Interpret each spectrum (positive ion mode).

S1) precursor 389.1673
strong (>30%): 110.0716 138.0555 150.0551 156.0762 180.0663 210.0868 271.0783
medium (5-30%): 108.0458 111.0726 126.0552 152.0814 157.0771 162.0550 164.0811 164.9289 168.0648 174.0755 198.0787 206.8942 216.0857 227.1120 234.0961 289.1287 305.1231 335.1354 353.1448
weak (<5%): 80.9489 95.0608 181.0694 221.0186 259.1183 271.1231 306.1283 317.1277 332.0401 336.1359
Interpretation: Likely formula C15H24N4O8 ([M+H]+, ion C15H25N4O8+). Class: Peptidomimetics. Retention time: 14 s.
Fragment ions: 110.0716: C5H8N3+ | 126.0552: C6H8NO2+ | 138.0555: C7H8NO2+ | 150.0551: C8H8NO2+ | 152.0814: C7H10N3O+ | 156.0762: C6H10N3O2+ | 162.0550: C9H8NO2+ | 164.0811: C8H10N3O+ | 174.0755: C7H12NO4+ | 180.0663: C9H10NO3+ | 198.0787: C12H10N2O+• | 210.0868: C9H12N3O3+ | 227.1120: C8H19O7+ | 289.1287: C13H21O7+ | 305.1231: C13H21O8+ loss of C2H4N4 | 335.1354: C15H19N4O5+ loss of 3 H2O | 353.1448: C15H21N4O6+ loss of 2 H2O
Chance of each structure for C15H24N4O8 [M+H]+: O=C(CCNCC(=O)C(O)C(O)C(O)CO)NC(Cc1cnc[nH]1)C(=O)O (in silico), p=0.17 | O=C(CCNCC1(O)OC(CO)C(O)C1O)NC(Cc1cnc[nH]1)C(=O)O (in silico), p=0.03 | none of these, p=0.80

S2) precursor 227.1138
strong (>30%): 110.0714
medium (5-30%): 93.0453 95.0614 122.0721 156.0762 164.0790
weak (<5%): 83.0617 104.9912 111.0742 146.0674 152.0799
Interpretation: [M+H]+, C9H14N4O3, NCCC(=O)NC(Cc1cnc[nH]1)C(=O)O, Carnosine [level 2]. Belongs to Organic acids and derivatives / Peptidomimetics. Retention time: 14 s.
Fragment ions: 93.0453: C5H5N2+ | 95.0614: C5H7N2+ | 110.0714: C5H8N3+ histidine immonium | 122.0721: C6H8N3+ | 156.0762: C6H10N3O2+ (*NC(Cc1cnc[nH]1)C(=O)O)

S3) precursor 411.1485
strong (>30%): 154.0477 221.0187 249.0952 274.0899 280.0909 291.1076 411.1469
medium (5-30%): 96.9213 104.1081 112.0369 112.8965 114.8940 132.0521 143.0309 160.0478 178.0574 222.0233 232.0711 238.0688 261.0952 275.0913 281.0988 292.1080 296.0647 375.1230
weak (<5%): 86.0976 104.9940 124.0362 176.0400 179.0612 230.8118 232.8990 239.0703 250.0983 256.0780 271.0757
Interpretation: Likely formula C15H24N4O8 ([M+Na]+, ion C15H24N4NaO8+). Another ion of the same compound would help confirm this. Retention time: 14 s.
Fragment ions: 104.1081: C5H14NO+ | 112.0369: C3H7NNaO2+ | 154.0477: C5H9NNaO3+ | 160.0478: C6H7N3NaO+ | 221.0187: C9H5N2O5+ | 238.0688: C9H13NNaO5+ | 256.0780: C6H14N3O8+ | 274.0899: C9H17NNaO7+ | 280.0909: C10H15N3NaO5+ | 281.0988: C9H17N2O8+ | 411.1469: precursor

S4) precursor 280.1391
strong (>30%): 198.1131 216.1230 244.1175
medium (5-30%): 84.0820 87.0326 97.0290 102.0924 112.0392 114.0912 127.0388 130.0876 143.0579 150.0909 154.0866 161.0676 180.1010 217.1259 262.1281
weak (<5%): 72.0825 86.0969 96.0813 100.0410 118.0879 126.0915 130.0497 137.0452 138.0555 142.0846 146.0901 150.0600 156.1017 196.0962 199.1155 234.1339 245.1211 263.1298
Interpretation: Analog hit: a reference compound | CC(C)(C)C(N)C(=O)OCC(=O)C(O)C(O)C(O)CO | [M+H]+ | delta -14.0157 | -CH2. (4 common, 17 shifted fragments) Likely C11H21NO7, observed as [M+H]+. The link is tentative. Retention time: 19 s.
Fragment ions: 86.0969: C5H12N+ | 97.0290: C5H5O2+ | 102.0924: C5H12NO+ | 114.0912: C6H12NO+ | 150.0909: C9H12NO+ | 154.0866: C8H12NO2+ | 156.1017: C8H14NO2+ | 196.0962: C10H14NO3+ loss of CH8O4 | 198.1131: C10H16NO3+ loss of CH6O4 | 216.1230: C10H18NO4+ loss of CH2O2 + H2O | 234.1339: C10H20NO5+ loss of CH2O2 | 244.1175: C11H18NO5+ loss of 2 H2O | 262.1281: C11H20NO6+ loss of H2O

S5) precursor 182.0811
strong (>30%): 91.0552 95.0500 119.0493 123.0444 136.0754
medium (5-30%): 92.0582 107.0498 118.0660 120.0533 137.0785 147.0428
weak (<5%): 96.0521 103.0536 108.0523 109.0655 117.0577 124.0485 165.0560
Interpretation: Neutral formula C9H11NO3 ([M+H]+); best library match Tyrosine, SMILES NC(Cc1ccc(O)cc1)C(=O)O. Belongs to Organic acids and derivatives / Carboxylic acids and derivatives. Retention time: 21 s.
Fragment ions: 91.0552: C7H7+ benzyl/tropylium | 95.0500: C6H7O+ (*c1ccc(O)cc1) | 103.0536: C8H7+ loss of CH5NO3 | 107.0498: C7H7O+ hydroxybenzyl | 109.0655: C7H9O+ (*Cc1ccc(O)cc1) | 118.0660: C8H8N+ loss of CH2O2 + H2O | 119.0493: C8H7O+ loss of CH5NO2 | 123.0444: C7H7O2+ loss of C2H5NO | 136.0754: C8H10NO+ tyrosine immonium

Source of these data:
Source given for the study: food metagenome
Instrument: maXis
Preparation in this study: Standard ethanol extraction of food; C18 reversed-phase UHPLC; Bruker maXis Impact qTOF, positive polarity LC-MS/MS.
This injection: material: Ham (meat part); extract: ethanol; method: C18 UHPLC, positive mode, maXis Impact
Title: GFOP - Food - plate25 complex mixed
Repository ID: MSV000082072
